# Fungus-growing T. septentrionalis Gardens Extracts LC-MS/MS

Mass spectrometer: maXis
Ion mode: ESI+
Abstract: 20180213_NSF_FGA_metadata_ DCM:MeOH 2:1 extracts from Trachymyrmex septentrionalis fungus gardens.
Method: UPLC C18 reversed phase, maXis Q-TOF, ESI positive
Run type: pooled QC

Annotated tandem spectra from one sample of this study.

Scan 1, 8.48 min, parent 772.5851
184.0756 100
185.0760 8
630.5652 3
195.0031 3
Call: Likely formula C43H82NO8P ([M+H]+, ion C43H83NO8P+). Class: Glycerophospholipids.

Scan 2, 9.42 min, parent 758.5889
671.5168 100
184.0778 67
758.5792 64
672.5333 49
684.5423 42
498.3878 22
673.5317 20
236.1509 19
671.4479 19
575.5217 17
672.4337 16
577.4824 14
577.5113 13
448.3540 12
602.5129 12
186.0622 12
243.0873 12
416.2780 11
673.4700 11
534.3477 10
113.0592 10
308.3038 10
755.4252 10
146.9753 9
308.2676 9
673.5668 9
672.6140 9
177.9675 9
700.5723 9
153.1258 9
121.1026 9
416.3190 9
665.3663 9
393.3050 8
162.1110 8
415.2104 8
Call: Unknown.

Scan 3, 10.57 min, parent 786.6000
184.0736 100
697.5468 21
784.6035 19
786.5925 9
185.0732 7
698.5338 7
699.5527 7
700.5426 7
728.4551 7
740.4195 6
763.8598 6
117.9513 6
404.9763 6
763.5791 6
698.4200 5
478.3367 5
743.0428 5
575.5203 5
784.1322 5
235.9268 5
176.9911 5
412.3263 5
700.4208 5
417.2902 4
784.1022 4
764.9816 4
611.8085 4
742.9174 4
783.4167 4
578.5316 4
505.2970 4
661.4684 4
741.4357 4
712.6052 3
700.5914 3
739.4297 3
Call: Main product ions: 700.5426 C43H75NO4P+, 184.0736 C5H15NO4P+. Lipid: PC 36:2 (C44H84NO8P, [M+H]+).

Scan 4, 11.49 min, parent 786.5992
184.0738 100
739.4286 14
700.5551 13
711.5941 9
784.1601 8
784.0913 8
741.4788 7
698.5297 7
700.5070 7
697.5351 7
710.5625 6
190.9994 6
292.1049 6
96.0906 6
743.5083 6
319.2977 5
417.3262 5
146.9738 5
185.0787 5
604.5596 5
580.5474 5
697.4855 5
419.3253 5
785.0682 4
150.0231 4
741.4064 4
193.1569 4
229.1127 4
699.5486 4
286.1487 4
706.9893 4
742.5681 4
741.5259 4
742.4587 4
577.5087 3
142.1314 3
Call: Assigned ions: 698.5297 C43H73NO4P+, 184.0738 C5H15NO4P+. Fragments are those of a phosphatidylcholine. Mass fits PC 36:2, C44H84NO8P, as [M+H]+.

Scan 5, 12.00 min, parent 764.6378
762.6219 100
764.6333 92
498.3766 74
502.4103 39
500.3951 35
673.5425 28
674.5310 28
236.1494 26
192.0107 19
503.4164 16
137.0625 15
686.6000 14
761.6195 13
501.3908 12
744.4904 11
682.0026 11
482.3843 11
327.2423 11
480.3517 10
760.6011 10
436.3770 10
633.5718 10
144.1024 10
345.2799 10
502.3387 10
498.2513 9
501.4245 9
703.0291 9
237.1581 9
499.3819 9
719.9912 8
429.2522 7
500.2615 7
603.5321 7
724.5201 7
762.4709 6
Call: Main product ions: 502.4103 C28H56NO6+, 500.3951 C28H54NO6+, 498.3766 C28H52NO6+, 482.3843 C28H52NO5+, 436.3770 C27H50NO3+, 236.1494 C10H22NO5+. Lipid: DGTS 36:2 (C46H85NO7, [M+H]+). Sum composition; the individual chains are not resolved.

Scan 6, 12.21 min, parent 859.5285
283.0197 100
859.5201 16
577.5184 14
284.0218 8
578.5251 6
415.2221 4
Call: Likely formula C43H81O13P ([M+Na]+, ion C43H81NaO13P+). Class: Glycerophospholipids.

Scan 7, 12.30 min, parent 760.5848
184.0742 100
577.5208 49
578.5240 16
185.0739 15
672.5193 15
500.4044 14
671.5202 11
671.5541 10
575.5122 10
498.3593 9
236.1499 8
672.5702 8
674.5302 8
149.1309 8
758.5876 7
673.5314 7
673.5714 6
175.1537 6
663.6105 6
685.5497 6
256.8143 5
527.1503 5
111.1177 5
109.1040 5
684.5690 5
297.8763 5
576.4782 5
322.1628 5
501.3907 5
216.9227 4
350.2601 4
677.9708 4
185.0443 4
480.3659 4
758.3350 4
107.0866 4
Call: Fragment formulas: 672.5702 C39H79NO5P+, 671.5202 C42H72O4P+, 577.5208 C37H69O4+, 498.3593 C24H53NO7P+, 236.1499 C10H22NO5+, 184.0742 C5H15NO4P+. Lipid: PC 34:1 (C42H82NO8P, [M+H]+). Sum composition; the individual chains are not resolved.
